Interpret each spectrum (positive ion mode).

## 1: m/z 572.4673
153.0911 (1000) (C9H13O2+) / 135.0805 (407) (C9H11O+) / 151.0756 (327) (C9H11O2+) / 191.1069 (282) (C12H15O2+) / 205.1224 (177) (C13H17O2+) / 237.2217 (150) (C16H29O+) / 299.1998 (141) / 429.3361 (135) (C28H45O3+) / 95.0856 (125) (C7H11+) / 161.1326 (121) (C12H17+) / 135.1167 (106) (C10H15+) / 203.1065 (97) (C13H15O2+) / 93.0701 (97) (C7H9+) / 109.1014 (88) (C8H13+) / 81.0700 (87) (C6H9+) / 149.1326 (87) (C11H17+) / 105.0699 (75) (C8H9+) / 281.1910 (75) (C20H25O+)
-> Likely formula C36H58O4 ([M+NH4]+, ion C36H62NO4+). Elutes at 10.7 min.

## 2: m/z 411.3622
411.3625 (1000) (C29H47O+ precursor) / 109.0649 (935) (C7H9O+) / 97.0649 (885) (C6H9O+) / 109.1013 (116) (C8H13+) / 83.0857 (113) (C6H11+) / 95.0855 (108) (C7H11+) / 81.0700 (104) (C6H9+) / 313.2527 (90) / 123.0805 (89) (C8H11O+) / 97.1013 (81) (C7H13+) / 121.1014 (62) (C9H13+) / 83.0494 (56) (C5H7O+) / 393.3506 (52) (C29H45+ (H2O lost)) / 135.1170 (51) (C10H15+) / 299.2369 (51) / 107.0858 (51) (C8H11+) / 123.1169 (49) (C9H15+) / 177.1277 (44) (C12H17O+)
-> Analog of Brassicasterol (CC(C)C(C)C=CC(C)C1CCC2C3CC=C4CC(O)CCC4(C)C3CCC12C); mass difference +12.0000, +C. That gives C29H46O ([M+H]+). The link is tentative. Elutes at 10.7 min.

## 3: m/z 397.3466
397.3466 (1000) (C28H45O+ precursor) / 97.0648 (831) (C6H9O+) / 109.0648 (669) (C7H9O+) / 83.0857 (468) (C6H11+) / 125.1325 (228) (C9H17+) / 81.0700 (66) (C6H9+) / 83.0493 (59) (C5H7O+) / 271.2057 (45) (C19H27O+) / 123.0805 (43) (C8H11O+) / 95.0856 (36) (C7H11+) / 327.2690 (35) (C23H35O+ (C5H10 lost))
-> Likely formula C28H44O ([M+H]+, ion C28H45O+). Likely class: Steroids and steroid derivatives. Elutes at 10.6 min.
Ranked candidates for C28H44O [M+H]+: 0.45 CC(C)C(C)C=CC(C)C1CCC2C3CCC4=CC(=O)CCC4(C)C3CCC12C; 0.07 CCC(C=CCC1CCC2C3CCC4=CC(=O)CCC4(C)C3CCC12C)C(C)C; 0.04 CC(C)=CCCC(C)(C)C1CCC2C3CCC4=CC(=O)CCC4(C)C3CCC21C; 0.44 something else

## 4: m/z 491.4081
139.0753 (1000) (C8H11O2+) / 491.4080 (889) (C31H55O4+ precursor) / 127.0753 (495) (C7H11O2+) / 445.3673 (352) (C29H49O3+ (C2H6O lost)) / 347.3316 (298) (C24H43O+) / 81.0701 (182) (C6H9+) / 137.0597 (175) (C8H9O2+) / 85.1014 (172) (C6H13+) / 417.3734 (161) (C28H49O2+ (C3H6O2 lost)) / 177.0901 (140) / 319.3001 (133) (C22H39O+) / 111.1166 (123) (C8H15+) / 109.0651 (114) (C7H9O+) / 97.1011 (103) (C7H13+) / 95.0858 (93) (C7H11+) / 125.0598 (91) (C7H9O2+) / 83.0857 (87) (C6H11+) / 151.0754 (76) (C9H11O2+)
-> Composition C31H55O4+; not identified further. Elutes at 10.7 min.

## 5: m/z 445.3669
445.3669 (1000) (C29H49O3+ precursor) / 139.0754 (547) (C8H11O2+) / 83.0494 (452) (C5H7O+) / 181.0864 (442) (C10H13O3+) / 95.0856 (427) (C7H11+) / 165.0913 (359) (C10H13O2+) / 83.0857 (341) (C6H11+) / 121.0651 (339) (C8H9O+) / 109.1012 (338) (C8H13+) / 81.0702 (331) (C6H9+) / 171.1168 (216) (C13H15+) / 153.0916 (213) (C9H13O2+) / 137.0963 (205) (C9H13O+) / 151.0755 (203) (C9H11O2+) / 123.0803 (202) (C8H11O+) / 163.0756 (201) (C10H11O2+) / 97.1012 (197) (C7H13+) / 427.3575 (193) (C29H47O2+ (H2O lost))
-> Tentative composition C29H49O3+. Co-elutes with scan 4, which gives this ion as a fragment: possibly formed in the source. Elutes at 10.7 min.

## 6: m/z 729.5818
197.0809 (1000) (C10H13O4+) / 95.0855 (115) (C7H11+) / 109.1011 (104) (C8H13+) / 81.0701 (76) (C6H9+) / 149.1324 (72) (C11H17+) / 123.1169 (65) (C9H15+) / 135.1171 (58) (C10H15+) / 97.1013 (53) (C7H13+) / 181.0856 (49) (C10H13O3+) / 119.0860 (49) (C9H11+) / 163.1487 (44) (C12H19+) / 93.0704 (44) (C7H9+) / 83.0858 (41) (C6H11+) / 121.1012 (40) (C9H13+)
-> Composition C49H77O4+; not identified further. Elutes at 10.7 min.

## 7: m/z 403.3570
403.3573 (1000) (C27H47O2+ precursor) / 137.0598 (738) (C8H9O2+) / 151.0755 (174) (C9H11O2+) / 165.0912 (140) (C10H13O2+) / 193.1222 (94) (C12H17O2+) / 179.1067 (87) (C11H15O2+) / 207.1385 (59) (C13H19O2+) / 109.0649 (58) (C7H9O+) / 155.0705 (57) / 125.0597 (51) (C7H9O2+) / 221.1540 (44) (C14H21O2+) / 85.1013 (41) (C6H13+) / 291.2304 (37) / 277.2167 (36) (C18H29O2+) / 263.2010 (36) (C17H27O2+) / 249.1850 (35) (C16H25O2+) / 235.1700 (33) (C15H23O2+)
-> Composition C27H47O2+; not identified further. Elutes at 10.6 min.

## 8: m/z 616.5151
297.2791 (1000) (C19H37O2+) / 97.1013 (405) (C7H13+) / 111.1169 (291) (C8H15+) / 83.0857 (222) (C6H11+) / 85.1013 (161) (C6H13+) / 113.0961 (160) (C7H13O+) / 285.2062 (85) (C16H29O4+) / 581.4780 (77) (C35H65O6+ (H2O + NH3 lost)) / 185.1901 (57) (C12H25O+) / 125.1326 (44) (C9H17+)
-> Composition C35H70NO7+; not identified further. Elutes at 10.7 min.

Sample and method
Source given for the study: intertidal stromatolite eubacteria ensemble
Acquired on: Q Exactive
Preparation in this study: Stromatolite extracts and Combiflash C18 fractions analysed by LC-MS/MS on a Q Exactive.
Setting: intertidal pool
Data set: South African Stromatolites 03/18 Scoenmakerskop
